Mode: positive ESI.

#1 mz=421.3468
<p m="52.8992" h="51"/> | <p m="67.0547" h="95"/> C5H7+ | <p m="80.9478" h="58"/> | <p m="81.0704" h="98"/> C6H9+ | <p m="92.9365" h="63"/> | <p m="93.0699" h="84"/> C7H9+ | <p m="95.0856" h="228"/> C7H11+ | <p m="97.1014" h="68"/> C7H13+ | <p m="107.0854" h="109"/> C8H11+ | <p m="109.1013" h="145"/> C8H13+ | <p m="119.0851" h="94"/> C9H11+ | <p m="121.1014" h="115"/> | <p m="123.1169" h="88"/> | <p m="133.1018" h="119"/> | <p m="135.1167" h="118"/> | <p m="147.1177" h="74"/> | <p m="157.1017" h="63"/> | <p m="241.8274" h="87"/> | <p m="309.2578" h="88"/> C23H33+ | <p m="365.2503" h="72"/> | <p m="406.0367" h="65"/> | <p m="421.3485" h="999"/> C30H45O+ precursor
Interpretation: Ion formula C30H45O+; adduct and structure open. Confidence 1.00. RT = 9.0 min.
Candidates for C30H48O3 [M+H-2H2O]+, with the chance of each: Trametenolic acid, CC(C)=CCCC(C(=O)O)C1CCC2(C)C3=C(CCC12C)C1(C)CCC(O)C(C)(C)C1CC3, p=0.26; none of these, p=0.74

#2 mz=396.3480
<p m="57.0703" h="51"/> C4H9+ | <p m="69.0702" h="103"/> C5H9+ | <p m="81.0701" h="71"/> C6H9+ | <p m="86.0966" h="999"/> C5H12N+ | <p m="95.0857" h="67"/> C7H11+ | <p m="97.1012" h="49"/> C7H13+ | <p m="109.1011" h="47"/> C8H13+ | <p m="132.1020" h="642"/> C6H14NO2+ | <p m="159.1171" h="44"/> | <p m="228.1464" h="58"/> | <p m="378.3262" h="49"/>
Interpretation: C24H46NO3+; most likely C24H45NO3 as [M+H]+. No structure assigned. Likely class: Carboxylic acids and derivatives. Confidence 0.94. RT = 8.4 min

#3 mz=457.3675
<p m="69.0703" h="215"/> C5H9+ | <p m="81.0700" h="246"/> C6H9+ | <p m="95.0855" h="454"/> C7H11+ | <p m="99.0805" h="177"/> C6H11O+ | <p m="101.0597" h="142"/> C5H9O2+ | <p m="107.0856" h="121"/> C8H11+ | <p m="109.1015" h="387"/> C8H13+ | <p m="121.1010" h="392"/> | <p m="123.1169" h="211"/> | <p m="135.1167" h="208"/> | <p m="137.1325" h="303"/> C10H17+ | <p m="147.1172" h="130"/> | <p m="149.1327" h="182"/> C11H17+ | <p m="159.1169" h="140"/> | <p m="175.1480" h="300"/> C13H19+ | <p m="217.1951" h="117"/> C16H25+ | <p m="227.1640" h="285"/> C13H23O3+ | <p m="243.2112" h="146"/> C18H27+ | <p m="303.2332" h="114"/> | <p m="411.3635" h="159"/> C29H47O+ (CH2O2 lost) | <p m="421.3454" h="178"/> C30H45O+ (2 H2O lost) | <p m="439.3567" h="999"/> C30H47O2+ (H2O lost)
Interpretation: C30H49O3+; most likely C30H48O3 as [M+H]+. No structure assigned. Confidence 0.92. RT = 8.8 min

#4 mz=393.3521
<p m="57.0703" h="90"/> C4H9+ | <p m="69.0703" h="255"/> C5H9+ | <p m="71.0858" h="89"/> C5H11+ | <p m="81.0700" h="141"/> C6H9+ | <p m="83.0858" h="129"/> C6H11+ | <p m="95.0855" h="153"/> C7H11+ | <p m="105.0700" h="62"/> C8H9+ | <p m="109.1013" h="141"/> C8H13+ | <p m="111.1169" h="66"/> C8H15+ | <p m="123.1163" h="71"/> | <p m="133.1015" h="103"/> | <p m="143.0850" h="92"/> C11H11+ | <p m="145.1014" h="110"/> | <p m="157.1011" h="710"/> | <p m="159.1169" h="186"/> | <p m="161.1329" h="67"/> | <p m="171.1166" h="87"/> C13H15+ | <p m="173.1331" h="67"/> | <p m="197.1317" h="86"/> C15H17+ | <p m="211.1486" h="75"/> C16H19+ | <p m="253.1945" h="120"/> C19H25+ | <p m="393.3531" h="999"/> C29H45+ precursor
Interpretation: Ion formula C29H45+; adduct and structure open. Another ion of the same compound would help confirm this. Confidence 0.92. RT = 8.7 min

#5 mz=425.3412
<p m="69.0702" h="457"/> C5H9+ | <p m="81.0700" h="508"/> C6H9+ | <p m="83.0857" h="322"/> C6H11+ | <p m="95.0856" h="999"/> C7H11+ | <p m="107.0856" h="587"/> C8H11+ | <p m="109.1012" h="891"/> C8H13+ | <p m="119.0854" h="319"/> C9H11+ | <p m="121.1012" h="603"/> | <p m="123.1168" h="433"/> | <p m="133.1011" h="369"/> | <p m="135.1168" h="542"/> | <p m="137.1325" h="260"/> C10H17+ | <p m="147.1168" h="461"/> | <p m="149.1326" h="454"/> C11H17+ | <p m="161.1326" h="423"/> | <p m="163.1482" h="378"/> C12H19+ | <p m="175.1481" h="298"/> C13H19+ | <p m="189.1638" h="319"/> C14H21+ | <p m="191.1793" h="306"/> C14H23+ | <p m="203.1794" h="314"/> C15H23+ | <p m="217.1955" h="278"/> C16H25+ | <p m="407.3709" h="274"/>
Interpretation: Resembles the [M+H-H2O]+ spectrum of Beta-Boswellic acid (CC1CCC2(C)CCC3(C)C(=CCC4C5(C)CCC(O)C(C)(C(=O)O)C5CCC43C)C2C1C, m/z 439.3571); the precursor differs by -CH2. Ion formula C29H45O2+. The link is tentative. RT = 8.6 min

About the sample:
Source given for the study: environmental samples
MS platform: Q Exactive
Method: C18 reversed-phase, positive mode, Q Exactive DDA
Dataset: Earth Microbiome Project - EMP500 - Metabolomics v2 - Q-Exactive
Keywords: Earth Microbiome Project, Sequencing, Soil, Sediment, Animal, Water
